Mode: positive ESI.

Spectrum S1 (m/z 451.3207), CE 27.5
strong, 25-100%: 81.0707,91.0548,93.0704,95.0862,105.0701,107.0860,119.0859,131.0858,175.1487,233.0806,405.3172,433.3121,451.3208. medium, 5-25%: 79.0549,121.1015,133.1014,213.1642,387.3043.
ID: The ion is C30H43O3+.
Peak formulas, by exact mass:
- 79.0549 = C6H7+
- 81.0707 = C6H9+
- 91.0548 = C7H7+
- 93.0704 = C7H9+
- 95.0862 = C7H11+
- 105.0701 = C8H9+
- 107.0860 = C8H11+
- 119.0859 = C9H11+
- 121.1015 = C9H13+
- 131.0858 = C10H11+
- 133.1014 = C10H13+
- 175.1487 = C13H19+
- 213.1642 = C16H21+
- 387.3043 = C29H39+ loss of CH2O2 + H2O
- 433.3121 = C30H41O2+ loss of H2O
- 451.3208 = C30H43O3+ precursor

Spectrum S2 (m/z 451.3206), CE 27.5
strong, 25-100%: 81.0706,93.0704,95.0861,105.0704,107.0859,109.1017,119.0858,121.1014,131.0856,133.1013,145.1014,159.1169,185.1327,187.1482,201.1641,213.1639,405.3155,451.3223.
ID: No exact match. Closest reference: enoxolone, CC1(C(=O)O)CCC2(C)CCC3(C)C(=CC(=O)C4C5(C)CCC(O)C(C)(C)C5CCC43C)C2C1 ([M+H-H2O]+ 453.3363), shifted by -2.0157 (-H2). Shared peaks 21, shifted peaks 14. That gives C30H43O3+. The link is tentative.
Peak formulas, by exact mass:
- 81.0706 = C6H9+
- 93.0704 = C7H9+
- 95.0861 = C7H11+
- 105.0704 = C8H9+
- 107.0859 = C8H11+
- 109.1017 = C8H13+
- 119.0858 = C9H11+
- 121.1014 = C9H13+
- 131.0856 = C10H11+
- 133.1013 = C10H13+
- 145.1014 = C11H13+
- 159.1169 = C12H15+
- 185.1327 = C14H17+
- 187.1482 = C14H19+
- 201.1641 = C15H21+
- 405.3155 = C29H41O+ loss of CH2O2
- 451.3223 = C30H43O3+ precursor

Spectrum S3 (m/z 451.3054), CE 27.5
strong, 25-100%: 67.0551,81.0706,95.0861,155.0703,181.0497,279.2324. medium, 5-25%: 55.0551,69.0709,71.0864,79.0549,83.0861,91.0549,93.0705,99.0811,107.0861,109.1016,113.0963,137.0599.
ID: The ion is C26H43O6+.
Peak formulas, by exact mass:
- 55.0551 = C4H7+
- 67.0551 = C5H7+
- 69.0709 = C5H9+
- 71.0864 = C5H11+
- 79.0549 = C6H7+
- 81.0706 = C6H9+
- 83.0861 = C6H11+
- 91.0549 = C7H7+
- 93.0705 = C7H9+
- 95.0861 = C7H11+
- 99.0811 = C6H11O+
- 107.0861 = C8H11+
- 109.1016 = C8H13+
- 113.0963 = C7H13O+
- 137.0599 = C8H9O2+
- 155.0703 = C8H11O3+
- 181.0497 = C9H9O4+
- 279.2324 = C18H31O2+

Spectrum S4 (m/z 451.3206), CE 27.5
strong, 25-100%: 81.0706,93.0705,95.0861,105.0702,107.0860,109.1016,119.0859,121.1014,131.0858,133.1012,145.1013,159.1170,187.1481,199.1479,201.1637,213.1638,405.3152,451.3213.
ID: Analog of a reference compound (CC1(C(=O)O)CCC2(C)CCC3(C)C(=C2C1)CC(=O)C1C2(C)CCC(=O)C(C)(C)C2CCC13C); mass difference -18.0106, -H2O. 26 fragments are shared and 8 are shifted. That gives C30H43O3+. Most simply water lost: an anhydro form, or an in-source dehydration ion of the same compound, position undetermined. The scaffold is a hypothesis.
Peak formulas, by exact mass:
- 81.0706 = C6H9+
- 93.0705 = C7H9+
- 95.0861 = C7H11+
- 105.0702 = C8H9+
- 107.0860 = C8H11+
- 109.1016 = C8H13+
- 119.0859 = C9H11+
- 121.1014 = C9H13+
- 131.0858 = C10H11+
- 133.1012 = C10H13+
- 145.1013 = C11H13+
- 159.1170 = C12H15+
- 187.1481 = C14H19+
- 199.1479 = C15H19+
- 405.3152 = C29H41O+ loss of CH2O2
- 451.3213 = C30H43O3+ precursor

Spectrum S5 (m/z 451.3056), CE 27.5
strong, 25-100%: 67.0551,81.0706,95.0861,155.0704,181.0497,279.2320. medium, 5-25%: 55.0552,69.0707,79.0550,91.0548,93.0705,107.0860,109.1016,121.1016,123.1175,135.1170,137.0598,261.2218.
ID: The ion is C26H43O6+.
Peak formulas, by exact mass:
- 55.0552 = C4H7+
- 67.0551 = C5H7+
- 69.0707 = C5H9+
- 79.0550 = C6H7+
- 81.0706 = C6H9+
- 91.0548 = C7H7+
- 93.0705 = C7H9+
- 95.0861 = C7H11+
- 107.0860 = C8H11+
- 109.1016 = C8H13+
- 121.1016 = C9H13+
- 123.1175 = C9H15+
- 135.1170 = C10H15+
- 137.0598 = C8H9O2+
- 155.0704 = C8H11O3+
- 181.0497 = C9H9O4+
- 261.2218 = C18H29O+
- 279.2320 = C18H31O2+

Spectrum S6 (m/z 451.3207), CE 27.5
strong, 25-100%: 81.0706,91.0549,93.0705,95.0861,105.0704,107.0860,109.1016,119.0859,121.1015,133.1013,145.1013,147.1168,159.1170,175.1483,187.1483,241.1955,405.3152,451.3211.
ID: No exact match. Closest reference: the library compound, CC1(C(=O)O)CCC2(C)CCC3(C)C(=C2C1)CC(=O)C1C2(C)CCC(=O)C(C)(C)C2CCC13C ([M+H]+ 469.3312), shifted by -18.0106 (-H2O). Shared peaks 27, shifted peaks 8. That gives C30H43O3+. Suggests water lost: an anhydro form, or an in-source dehydration ion of the same compound. The formula is firmer than the structure.
Peak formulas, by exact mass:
- 81.0706 = C6H9+
- 91.0549 = C7H7+
- 93.0705 = C7H9+
- 95.0861 = C7H11+
- 105.0704 = C8H9+
- 107.0860 = C8H11+
- 109.1016 = C8H13+
- 119.0859 = C9H11+
- 121.1015 = C9H13+
- 133.1013 = C10H13+
- 145.1013 = C11H13+
- 147.1168 = C11H15+
- 159.1170 = C12H15+
- 175.1483 = C13H19+
- 187.1483 = C14H19+
- 405.3152 = C29H41O+ loss of CH2O2
- 451.3211 = C30H43O3+ precursor

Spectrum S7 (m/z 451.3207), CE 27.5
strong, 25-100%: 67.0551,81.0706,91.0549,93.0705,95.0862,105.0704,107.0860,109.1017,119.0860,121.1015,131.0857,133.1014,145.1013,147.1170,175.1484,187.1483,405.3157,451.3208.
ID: The ion is C30H43O3+.
Peak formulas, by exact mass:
- 67.0551 = C5H7+
- 81.0706 = C6H9+
- 91.0549 = C7H7+
- 93.0705 = C7H9+
- 95.0862 = C7H11+
- 105.0704 = C8H9+
- 107.0860 = C8H11+
- 109.1017 = C8H13+
- 119.0860 = C9H11+
- 121.1015 = C9H13+
- 131.0857 = C10H11+
- 133.1014 = C10H13+
- 145.1013 = C11H13+
- 147.1170 = C11H15+
- 175.1484 = C13H19+
- 187.1483 = C14H19+
- 405.3157 = C29H41O+ loss of CH2O2
- 451.3208 = C30H43O3+ precursor

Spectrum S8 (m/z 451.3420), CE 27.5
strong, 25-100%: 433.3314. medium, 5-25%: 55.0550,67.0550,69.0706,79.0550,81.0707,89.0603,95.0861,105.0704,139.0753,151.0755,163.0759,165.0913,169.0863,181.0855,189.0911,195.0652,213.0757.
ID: The ion is C27H47O5+.
Peak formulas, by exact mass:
- 55.0550 = C4H7+
- 67.0550 = C5H7+
- 69.0706 = C5H9+
- 79.0550 = C6H7+
- 81.0707 = C6H9+
- 95.0861 = C7H11+
- 105.0704 = C8H9+
- 139.0753 = C8H11O2+
- 151.0755 = C9H11O2+
- 163.0759 = C10H11O2+
- 165.0913 = C10H13O2+
- 169.0863 = C9H13O3+
- 181.0855 = C10H13O3+
- 189.0911 = C12H13O2+
- 195.0652 = C10H11O4+
- 213.0757 = C10H13O5+
- 433.3314 = C27H45O4+ loss of H2O

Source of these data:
Organism listed for the study: Syzygium hancei
MS platform: Q Exactive
Study: Reference metabolome of Syzygium hancei, several tissues, redundant spectra removed
